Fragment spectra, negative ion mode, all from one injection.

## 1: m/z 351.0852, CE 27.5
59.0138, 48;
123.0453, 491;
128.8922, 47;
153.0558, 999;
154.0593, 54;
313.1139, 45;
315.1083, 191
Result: Ion C14H20ClO8-, likely [M+Cl]- of C14H20O8; structure open.
Assigned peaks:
59.0138: C2H3O2-
123.0453: C7H7O2-
153.0558: C8H9O3- (C6H11ClO5 lost)
Possible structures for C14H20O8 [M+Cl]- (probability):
2-Hydroxy-4-(2-hydroxyethyl)phenyl-beta-D-glucopyranoside, OCCc1ccc(OC2OC(CO)C(O)C(O)C2O)c(O)c1, p=19%
Cimidahurinine, OCCc1ccc(O)c(OC2OC(CO)C(O)C(O)C2O)c1, p=6%
Hydroxytyrosol 1-O-glucoside, OCC1OC(OCCc2ccc(O)c(O)c2)C(O)C(O)C1O, p=6%
OCCc1ccc(OC2C(O)OC(CO)C(O)C2O)c(O)c1, p=3%
Grevilloside G, OCCc1cc(O)cc(OC2OC(CO)C(O)C(O)C2O)c1, p=3%
something else, p=63%

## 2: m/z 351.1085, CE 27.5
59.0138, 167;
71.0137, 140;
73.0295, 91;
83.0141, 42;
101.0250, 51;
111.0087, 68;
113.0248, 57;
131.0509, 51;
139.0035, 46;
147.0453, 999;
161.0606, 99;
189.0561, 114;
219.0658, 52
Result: Ion C17H19O8-, likely [M-H]- of C17H20O8; structure open.
Assigned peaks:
59.0138: C2H3O2-
71.0137: C3H3O2-
73.0295: C3H5O2-
83.0141: C4H3O2-
101.0250: C4H5O3-
111.0087: C5H3O3-
113.0248: C5H5O3-
131.0509: C9H7O-
147.0453: C9H7O2-
161.0606: C10H9O2- (C7H10O6 lost)
189.0561: C11H9O3- (C6H10O5 lost)
Possible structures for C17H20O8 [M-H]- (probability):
CC(=O)OCC1OC(OC(=O)C=Cc2ccccc2)C(O)C(O)C1O (in silico), p=5%
CC(=O)OC1C(O)C(O)OC(COC(=O)C=Cc2ccccc2)C1O (in silico), p=4%
CC(=O)OC1OC(COC(=O)C=Cc2ccccc2)C(O)C(O)C1O (in silico), p=3%
something else, p=88%

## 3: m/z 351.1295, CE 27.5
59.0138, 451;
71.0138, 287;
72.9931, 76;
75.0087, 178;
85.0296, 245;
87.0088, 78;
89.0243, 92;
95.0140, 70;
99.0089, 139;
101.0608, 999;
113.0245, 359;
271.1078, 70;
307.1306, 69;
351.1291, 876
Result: Ion C14H23O10-, likely [M-H]- of C14H24O10; structure open.
Assigned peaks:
59.0138: C2H3O2-
71.0138: C3H3O2-
72.9931: C2HO3-
75.0087: C2H3O3-
85.0296: C4H5O2-
87.0088: C3H3O3-
89.0243: C3H5O3-
95.0140: C5H3O2-
99.0089: C4H3O3-
101.0608: C5H9O2-
113.0245: C5H5O3-
351.1291: precursor

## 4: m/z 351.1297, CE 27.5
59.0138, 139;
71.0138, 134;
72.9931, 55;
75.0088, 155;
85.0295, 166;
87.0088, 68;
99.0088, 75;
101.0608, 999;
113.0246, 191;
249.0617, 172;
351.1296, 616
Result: Ion C14H23O10-, likely [M-H]- of C14H24O10; structure open.
Assigned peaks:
59.0138: C2H3O2-
71.0138: C3H3O2-
72.9931: C2HO3-
75.0088: C2H3O3-
85.0295: C4H5O2-
87.0088: C3H3O3-
99.0088: C4H3O3-
101.0608: C5H9O2-
113.0246: C5H5O3-
249.0617: C9H13O8- (C5H10O2 lost)
351.1296: precursor

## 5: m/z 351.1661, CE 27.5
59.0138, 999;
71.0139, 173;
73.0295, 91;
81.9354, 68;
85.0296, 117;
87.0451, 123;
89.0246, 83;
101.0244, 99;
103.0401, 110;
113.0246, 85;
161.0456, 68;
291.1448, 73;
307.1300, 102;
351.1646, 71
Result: Best ion formula, uncertain: C15H27O9-.
Assigned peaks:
59.0138: C2H3O2-
71.0139: C3H3O2-
73.0295: C3H5O2-
85.0296: C4H5O2-
87.0451: C4H7O2-
89.0246: C3H5O3-
101.0244: C4H5O3-
103.0401: C4H7O3-
113.0246: C5H5O3-
161.0456: C6H9O5- (C9H18O4 lost)
291.1448: C13H23O7- (C2H4O2 lost)
351.1646: precursor

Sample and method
Source given for the study: Perilla frutescens
Mass spectrometer: Q Exactive
Study: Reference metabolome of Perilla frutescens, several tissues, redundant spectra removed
